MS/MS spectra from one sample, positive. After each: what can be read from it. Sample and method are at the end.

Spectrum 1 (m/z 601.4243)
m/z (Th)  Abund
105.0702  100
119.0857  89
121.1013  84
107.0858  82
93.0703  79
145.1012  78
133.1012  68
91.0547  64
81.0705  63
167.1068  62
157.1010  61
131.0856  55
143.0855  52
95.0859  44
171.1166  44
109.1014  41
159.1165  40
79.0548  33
Ion formula C40H57O4+; adduct and structure open. Class: Prenol lipids. Collision energy 27.5.
Peak assignments: 79.0548 C6H7+ | 81.0705 C6H9+ | 91.0547 C7H7+ | 93.0703 C7H9+ | 95.0859 C7H11+ | 105.0702 C8H9+ | 107.0858 C8H11+ | 109.1014 C8H13+ | 119.0857 C9H11+ | 121.1013 C9H13+ | 131.0856 C10H11+ | 133.1012 C10H13+ | 143.0855 C11H11+ | 145.1012 C11H13+ | 157.1010 C12H13+ | 159.1165 C12H15+ | 167.1068 C10H15O2+ | 171.1166 C13H15+

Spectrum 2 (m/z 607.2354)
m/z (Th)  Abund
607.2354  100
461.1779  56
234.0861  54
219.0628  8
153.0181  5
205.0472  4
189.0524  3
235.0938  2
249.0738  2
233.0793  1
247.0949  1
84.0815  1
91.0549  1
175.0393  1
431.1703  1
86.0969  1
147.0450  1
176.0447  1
C28H40NaO13+; most likely C28H40O13 as [M+Na]+. No structure assigned. Class: Lignan glycosides. Collision energy 27.5.
Chance of each structure for C28H40O13 [M+Na]+: COc1cc(CCCO)cc(OC)c1OC(CO)C(O)c1cc(OC)c(OC2OC(C)C(O)C(O)C2O)c(OC)c1 (in silico), p=0.17 | something else, p=0.83
Peak assignments: 153.0181 C7H5O4+ | 189.0524 C9H10NaO3+ | 205.0472 C9H10NaO4+ | 219.0628 C10H12NaO4+ | 234.0861 C11H15NaO4+• | 461.1779 C22H30NaO9+ loss of C6H10O4 | 607.2354 C28H40NaO13+ (precursor)

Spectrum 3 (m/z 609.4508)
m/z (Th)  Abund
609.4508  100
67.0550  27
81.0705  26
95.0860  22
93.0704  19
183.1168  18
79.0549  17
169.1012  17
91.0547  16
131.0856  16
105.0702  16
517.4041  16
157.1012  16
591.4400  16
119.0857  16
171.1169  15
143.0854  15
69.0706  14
Ion formula C39H61O5+; adduct and structure open. Collision energy 27.5.
Peak assignments: 67.0550 C5H7+ | 69.0706 C5H9+ | 79.0549 C6H7+ | 81.0705 C6H9+ | 91.0547 C7H7+ | 93.0704 C7H9+ | 95.0860 C7H11+ | 105.0702 C8H9+ | 119.0857 C9H11+ | 131.0856 C10H11+ | 143.0854 C11H11+ | 157.1012 C12H13+ | 169.1012 C13H13+ | 171.1169 C13H15+ | 183.1168 C14H15+ | 517.4041 C36H53O2+ loss of C3H8O3 | 591.4400 C39H59O4+ loss of H2O | 609.4508 C39H61O5+ (precursor)

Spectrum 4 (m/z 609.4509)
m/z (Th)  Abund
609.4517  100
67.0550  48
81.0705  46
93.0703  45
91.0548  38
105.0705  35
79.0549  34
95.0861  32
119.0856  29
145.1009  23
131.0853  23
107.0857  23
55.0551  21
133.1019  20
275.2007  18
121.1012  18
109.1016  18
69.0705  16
Ion formula C39H61O5+; adduct and structure open. Collision energy 27.5.
Peak assignments: 55.0551 C4H7+ | 67.0550 C5H7+ | 69.0705 C5H9+ | 79.0549 C6H7+ | 81.0705 C6H9+ | 91.0548 C7H7+ | 93.0703 C7H9+ | 95.0861 C7H11+ | 105.0705 C8H9+ | 107.0857 C8H11+ | 109.1016 C8H13+ | 119.0856 C9H11+ | 121.1012 C9H13+ | 131.0853 C10H11+ | 133.1019 C10H13+ | 145.1009 C11H13+ | 275.2007 C18H27O2+ | 609.4517 C39H61O5+ (precursor)

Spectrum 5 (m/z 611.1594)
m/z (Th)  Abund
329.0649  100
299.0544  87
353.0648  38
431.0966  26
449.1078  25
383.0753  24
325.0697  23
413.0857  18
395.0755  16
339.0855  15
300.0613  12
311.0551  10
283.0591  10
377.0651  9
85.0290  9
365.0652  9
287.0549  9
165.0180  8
Ion formula C27H31O16+; adduct and structure open. Class: Flavonoids. Collision energy 27.5.
Peak assignments: 85.0290 C4H5O2+ | 165.0180 C8H5O4+ | 283.0591 C16H11O5+ | 287.0549 C15H11O6+ | 299.0544 C16H11O6+ | 311.0551 C17H11O6+ | 325.0697 C18H13O6+ | 329.0649 C17H13O7+ | 339.0855 C19H15O6+ | 353.0648 C19H13O7+ | 383.0753 C20H15O8+ | 413.0857 C21H17O9+ loss of C6H14O7 | 431.0966 C21H19O10+ loss of C6H12O6 | 449.1078 C21H21O11+ loss of C6H10O5
